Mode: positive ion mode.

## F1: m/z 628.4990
++++ (above 60% of base peak): [89.0602 [C4H9O2+],133.0860 [C6H13O3+]]
++ (5-25%): [85.1016 [C6H13+],86.0606,87.0446 [C4H7O2+],97.1016 [C7H13+],111.1171 [C8H15+],117.0913 [C6H13O2+],118.0323,149.0238 [C8H5O3+],177.1117 [C8H17O4+],285.2793 [C18H37O2+],329.3047 [C20H41O3+],415.2528 [C18H39O10+],611.4700,628.4937 [precursor]]
+ (below 5%): [77.8959,83.0857,95.0868,308.1467,309.1532,327.1999,341.9771,370.7709]
Identity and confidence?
Composition C32H70NO10+; not identified further. (p = 0.99). Retention 434 s.

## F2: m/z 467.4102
++++ (above 60% of base peak): [175.1483 [C13H19+],193.1585 [C13H21O+]]
+++ (25-60%): [95.0861 [C7H11+],133.1012 [C10H13+]]
++ (5-25%): [81.0704 [C6H9+],83.0862 [C6H11+],89.0601,90.9268,91.0545 [C7H7+],93.0705 [C7H9+],97.0651 [C6H9O+],97.1016 [C7H13+],105.0707 [C8H9+],107.0859 [C8H11+],109.1017 [C8H13+],119.0857 [C9H11+],121.1012 [C9H13+],123.0806 [C8H11O+],129.0908 [C7H13O2+],135.1168 [C10H15+],137.0966 [C9H13O+],147.1168 [C11H15+],149.1331 [C11H17+],151.1483 [C11H19+],155.1077 [C9H15O2+],190.0123,226.0209,405.9869]
What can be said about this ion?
Composition C29H55O4+; not identified further. This ion alone may not settle the call. (p = 0.96). Retention 446 s.

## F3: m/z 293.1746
++++ (above 60% of base peak): [149.0233 [C8H5O3+],237.1118 [C13H17O4+ (loss of C4H8)],293.1745 [precursor]]
+++ (25-60%): [209.1173 [C12H17O3+ (loss of C5H8O)]]
++ (5-25%): [153.0541 [C8H9O3+],181.0491 [C9H9O4+],219.1011 [C13H15O3+ (loss of C4H10O)]]
+ (below 5%): [85.1016 [C6H13+],101.0235,111.0443 [C6H7O2+],125.0597 [C7H9O2+],145.0997,149.0957,149.1322,158.0976,159.0802,163.0390,163.1115,173.0959,191.1072 [C12H15O2+],195.1016 [C11H15O3+ (loss of C6H10O)],201.0901,247.1696,251.1278 [C14H19O4+ (loss of C3H6)],275.1655]
Best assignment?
Likely formula C17H24O4 ([M+H]+, ion C17H25O4+). (p = 0.86). Retention 404 s.

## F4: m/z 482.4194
++++ (above 60% of base peak): [163.1480 [C12H19+],191.1430 [C13H19O+]]
+++ (25-60%): [107.0858 [C8H11+],123.1170 [C9H15+],149.1325 [C11H17+],209.1535 [C13H21O2+]]
++ (5-25%): [79.0548 [C6H7+],81.0705 [C6H9+],83.0861 [C6H11+],89.0602,93.0703 [C7H9+],95.0860 [C7H11+],109.1015 [C8H13+],121.0650 [C8H9O+],121.1013 [C9H13+],125.0599 [C7H9O2+],126.0221,131.0858 [C10H11+],133.0860,135.0805 [C9H11O+],135.1170 [C10H15+],139.0753 [C8H11O2+],147.1166 [C11H15+],149.0232,149.0962 [C10H13O+],153.0908 [C9H13O2+],173.1324 [C13H17+],441.2974]
What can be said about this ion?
Likely formula C29H52O4 ([M+NH4]+, ion C29H56NO4+). Class: Fatty Acyls. (p = 0.92). Retention 421 s.

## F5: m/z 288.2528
++++ (above 60% of base peak): [106.0866 [C4H12NO2+]]
+++ (25-60%): [88.0762 [C4H10NO+]]
++ (5-25%): [227.2006 [C14H27O2+ (loss of C2H7NO)],270.2423 [C16H32NO2+ (loss of H2O)],288.2529 [precursor]]
+ (below 5%): [81.0704,169.0513]
Identity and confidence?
Lauryl diethanolamide, CCCCCCCCCCCC(=O)N(CCO)CCO or a close isomer (C16H33NO3, [M+H]+). (p = 0.99). Retention 382 s.
Ranked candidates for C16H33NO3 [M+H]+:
Lauryl diethanolamide, CCCCCCCCCCCC(=O)N(CCO)CCO: 0.16
not listed: 0.84

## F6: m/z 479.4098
++++ (above 60% of base peak): [163.1480 [C12H19+],191.1429 [C13H19O+]]
+++ (25-60%): [81.0704 [C6H9+],93.0703 [C7H9+],107.0859 [C8H11+],123.1170 [C9H15+],149.1324 [C11H17+],173.1325 [C13H17+],209.1536 [C13H21O2+]]
++ (5-25%): [79.0548 [C6H7+],83.0861 [C6H11+],95.0860 [C7H11+],97.0287 [C5H5O2+],97.1015 [C7H13+],109.1014 [C8H13+],117.0703 [C9H9+],121.0649 [C8H9O+],121.1013 [C9H13+],125.0598 [C7H9O2+],131.0856 [C10H11+],133.1012 [C10H13+],135.0805 [C9H11O+],135.1167 [C10H15+],139.0752 [C8H11O2+],145.1004,147.1167 [C11H15+],149.0959 [C10H13O+],153.0911 [C9H13O2+]]
Best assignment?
Best ion formula, uncertain: C30H55O4+. This ion alone may not settle the call. (p = 0.90). Retention 455 s.

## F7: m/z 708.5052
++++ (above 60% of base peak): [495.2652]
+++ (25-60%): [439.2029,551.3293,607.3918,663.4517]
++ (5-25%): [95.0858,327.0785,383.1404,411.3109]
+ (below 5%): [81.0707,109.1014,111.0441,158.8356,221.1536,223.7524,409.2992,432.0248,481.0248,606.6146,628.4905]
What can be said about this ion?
No confident match or formula. Retention 445 s.

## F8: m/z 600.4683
++++ (above 60% of base peak): [89.0602 [C4H9O2+]]
+++ (25-60%): [133.0860 [C6H13O3+]]
++ (5-25%): [85.1017 [C6H13+],87.0446 [C4H7O2+],97.1017 [C7H13+],117.0914 [C6H13O2+],177.1122 [C8H17O4+],257.2479 [C16H33O2+],301.2723,583.4418 [C30H63O10+ (loss of NH3)]]
+ (below 5%): [99.1177,111.1169 [C8H15+],213.2220,221.1381,415.2542 [C18H39O10+],600.4674 [precursor]]
Annotation?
Likely formula C30H62O10 ([M+NH4]+, ion C30H66NO10+). Class: Organooxygen compounds. (p = 0.96). Retention 416 s.
Ranked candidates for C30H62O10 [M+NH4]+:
CCCCCCCCCCOCC(C)OCC(C)OCCOCCOCCOCCOCCOCCOCCO: 0.51
Polidocanol, CCCCCCCCCCCCOCCOCCOCCOCCOCCOCCOCCOCCOCCO: 0.03
not listed: 0.46

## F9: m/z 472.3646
++++ (above 60% of base peak): [153.0546 [C8H9O3+],171.0651 [C8H11O4+]]
++ (5-25%): [125.0599 [C7H9O2+],283.1902 [C16H27O4+]]
+ (below 5%): [79.0546 [C6H7+],81.0704,135.0441 [C8H7O2+]]
What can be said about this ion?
Likely formula C26H46O6 ([M+NH4]+, ion C26H50NO6+). (p = 0.92). Retention 460 s.

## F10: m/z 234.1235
++++ (above 60% of base peak): [158.0600 [C10H8NO+ (loss of C2H8N2O)],175.0866 [C10H11N2O+ (loss of C2H5NO)]]
++ (5-25%): [171.1489,176.0706 [C10H10NO2+ (loss of C2H6N2)]]
+ (below 5%): [87.0447 [C4H7O2+],130.0653]
Identity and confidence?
Best ion formula, uncertain: C12H16N3O2+. (p = 0.71). Retention 189 s.

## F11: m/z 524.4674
++++ (above 60% of base peak): [163.1480 [C12H19+],191.1429 [C13H19O+],209.1534 [C13H21O2+]]
+++ (25-60%): [149.1324 [C11H17+]]
++ (5-25%): [81.0704 [C6H9+],83.0864 [C6H11+],93.0703 [C7H9+],95.0859 [C7H11+],97.0291 [C5H5O2+],107.0858 [C8H11+],109.1021 [C8H13+],121.1017 [C9H13+],123.1170 [C9H15+],125.0605 [C7H9O2+],131.0860 [C10H11+],135.0810 [C9H11O+],135.1171 [C10H15+],139.0758 [C8H11O2+],147.1175 [C11H15+],149.0964 [C10H13O+],153.0915 [C9H13O2+],173.1328 [C13H17+],483.3440,524.4673 [precursor]]
+ (below 5%): [79.0549,97.1018 [C7H13+],121.0652,167.1071 [C10H15O2+]]
Best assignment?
Level 4: C32H62NO4+. Retention 453 s.

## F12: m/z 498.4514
++++ (above 60% of base peak): [175.1481 [C13H19+],193.1586 [C13H21O+]]
++ (5-25%): [81.0705 [C6H9+],83.0861 [C6H11+],90.9771,93.0702 [C7H9+],95.0860 [C7H11+],97.0654 [C6H9O+],97.1016 [C7H13+],105.0701 [C8H9+],107.0858 [C8H11+],109.1015 [C8H13+],119.0856 [C9H11+],121.1014 [C9H13+],123.0807 [C8H11O+],133.1012 [C10H13+],135.1168 [C10H15+],137.0960 [C9H13O+],147.1168 [C11H15+],149.1322 [C11H17+],151.1481 [C11H19+],158.9641,211.1691 [C13H23O2+],226.9516]
+ (below 5%): [91.0549,111.0807 [C7H11O+],111.1169,155.1064]
Identity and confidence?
Composition C30H60NO4+; not identified further. (p = 0.93). Retention 478 s.

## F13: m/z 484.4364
++++ (above 60% of base peak): [175.1481 [C13H19+],193.1587 [C13H21O+]]
+++ (25-60%): [133.1012 [C10H13+]]
++ (5-25%): [81.0704 [C6H9+],83.0861 [C6H11+],93.0704 [C7H9+],95.0860 [C7H11+],97.0652 [C6H9O+],97.1017 [C7H13+],105.0702 [C8H9+],107.0859 [C8H11+],109.1016 [C8H13+],115.0757 [C6H11O2+],119.0858 [C9H11+],121.1012 [C9H13+],123.0806 [C8H11O+],135.1168 [C10H15+],137.0961 [C9H13O+],147.1169 [C11H15+],149.1326 [C11H17+],151.1480 [C11H19+],211.1694 [C13H23O2+],225.0756]
+ (below 5%): [111.0807,111.1172 [C8H15+],129.0911 [C7H13O2+],141.0909 [C8H13O2+],155.1059]
Best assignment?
Composition C29H58NO4+; not identified further. (p = 0.99). Retention 446 s.

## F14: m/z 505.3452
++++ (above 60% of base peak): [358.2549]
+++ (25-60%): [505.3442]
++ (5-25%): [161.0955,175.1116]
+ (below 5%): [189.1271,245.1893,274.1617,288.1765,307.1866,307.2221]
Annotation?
Unknown. Retention 293 s.

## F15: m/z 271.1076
++++ (above 60% of base peak): [211.0863 [C13H11N2O+ (loss of C2H4O2)],257.0918 [C14H13N2O3+ (loss of CH2)]]
+++ (25-60%): [229.0969 [C13H13N2O2+ (loss of C2H2O)],271.1074 [precursor]]
++ (5-25%): [169.0759 [C11H9N2+],239.0805]
+ (below 5%): [183.0917,184.0746,253.0963]
What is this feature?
Likely formula C15H14N2O3 ([M+H]+, ion C15H15N2O3+). (p = 1.00). Retention 295 s.
Ranked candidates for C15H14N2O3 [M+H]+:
Sphecoline C, COC(=O)c1cc2c([nH]c3ccccc32)c(C(C)O)n1: 0.14
COC(=O)c1cc2c([nH]c3ccccc32)c(CCO)n1 (in silico): 0.04
not listed: 0.82

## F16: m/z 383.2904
++++ (above 60% of base peak): [194.1176 [C11H16NO2+],212.1281 [C11H18NO3+]]
++ (5-25%): [80.9484,121.1014 [C9H13+],125.0600 [C7H9O2+],134.0967 [C9H12N+],148.1119 [C10H14N+],149.0960 [C10H13O+],166.1229 [C10H16NO+],167.1068 [C10H15O2+],176.1068 [C11H14NO+],254.1380,324.2539 [C19H34NO3+ (loss of C2H5NO)]]
+ (below 5%): [93.0702,96.0447,107.0860,111.0443 [C6H7O2+],123.1165,131.0859,320.2284]
What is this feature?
Likely formula C21H35NO4 ([M+NH4]+, ion C21H39N2O4+). (p = 0.98). Retention 421 s.

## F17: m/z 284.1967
++++ (above 60% of base peak): [225.1597 [C12H21N2O2+ (loss of C2H5NO)],284.1966 [precursor]]
+++ (25-60%): [242.1862 [C12H24N3O2+ (loss of C2H2O)]]
++ (5-25%): [84.0813 [C5H10N+],126.0914 [C7H12NO+],130.0651 [C9H8N+],141.1025 [C7H13N2O+],197.1644 [C11H21N2O+ (loss of C3H5NO2)]]
+ (below 5%): [81.0375,86.0971,112.0758 [C6H10NO+],113.1072,129.1026,134.0962,147.9258,162.0921,169.0980 [C8H13N2O2+],224.1763,249.1012,256.2018,266.1865,267.1130]
Annotation?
Likely formula C14H25N3O3 ([M+H]+, ion C14H26N3O3+). (p = 0.73). Retention 193 s.
Ranked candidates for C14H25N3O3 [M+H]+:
CC(=O)NCCCCC1NC(=O)C(CC(C)C)NC1=O (in silico): 0.13
not listed: 0.87

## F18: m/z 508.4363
++++ (above 60% of base peak): [163.1480 [C12H19+],191.1429 [C13H19O+]]
+++ (25-60%): [93.0703 [C7H9+],107.0858 [C8H11+],123.1170 [C9H15+],149.1324 [C11H17+],209.1535 [C13H21O2+]]
++ (5-25%): [79.0547 [C6H7+],81.0704 [C6H9+],83.0861 [C6H11+],95.0859 [C7H11+],97.0288 [C5H5O2+],97.1014 [C7H13+],105.0701 [C8H9+],109.1015 [C8H13+],119.0856 [C9H11+],121.0649 [C8H9O+],121.1014 [C9H13+],125.0599 [C7H9O2+],131.0857 [C10H11+],133.1014 [C10H13+],135.0805 [C9H11O+],135.1169 [C10H15+],139.0754 [C8H11O2+],147.1165 [C11H15+],149.0961 [C10H13O+],153.0912 [C9H13O2+],173.1325 [C13H17+]]
What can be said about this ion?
Composition C31H58NO4+; not identified further. (p = 1.00). Retention 435 s.

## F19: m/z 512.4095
++++ (above 60% of base peak): [89.0602]
+++ (25-60%): [133.0860]
++ (5-25%): [85.1017 [C6H13+],87.0446 [C4H7O2+],117.0913 [C6H13O2+],149.0233 [C8H5O3+],177.1124,257.2466,301.2737 [C18H37O3+],327.2004,471.3345,495.3890]
+ (below 5%): [80.9483,83.0864,97.1017 [C7H13+],99.0809,105.0701,111.1171 [C8H15+],121.0295,130.0861,155.1066,157.1228,175.1328,192.1453,221.1389,239.1474,326.6605,512.4119 [precursor]]
What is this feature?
Best formula C33H50O3 as [M+NH4]+; not identified further. Retention 420 s.

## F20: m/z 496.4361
++++ (above 60% of base peak): [163.1479 [C12H19+],191.1428 [C13H19O+],209.1534 [C13H21O2+]]
+++ (25-60%): [107.0858 [C8H11+],123.1169 [C9H15+],149.1323 [C11H17+]]
++ (5-25%): [79.0547 [C6H7+],81.0704 [C6H9+],83.0860 [C6H11+],93.0703 [C7H9+],95.0859 [C7H11+],97.0287 [C5H5O2+],97.1015 [C7H13+],107.0494 [C7H7O+],109.1014 [C8H13+],121.0648 [C8H9O+],121.1012 [C9H13+],125.0597 [C7H9O2+],131.0855 [C10H11+],133.1011 [C10H13+],135.0804 [C9H11O+],135.1167 [C10H15+],139.0752 [C8H11O2+],147.1167 [C11H15+],149.0960 [C10H13O+],153.0908 [C9H13O2+],173.1323 [C13H17+]]
+ (below 5%): [167.1064 [C10H15O2+]]
What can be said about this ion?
Composition C30H58NO4+; not identified further. (p = 0.95). Retention 453 s.

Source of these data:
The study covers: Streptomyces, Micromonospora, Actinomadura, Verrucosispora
MS platform: Q Exactive
Method: Q Exactive, C18, positive mode
Extract: ethyl acetate
Material: bacterial culture crude extract
Medium: medium A1
Time: 7 days
Strain: PTE-041
Study: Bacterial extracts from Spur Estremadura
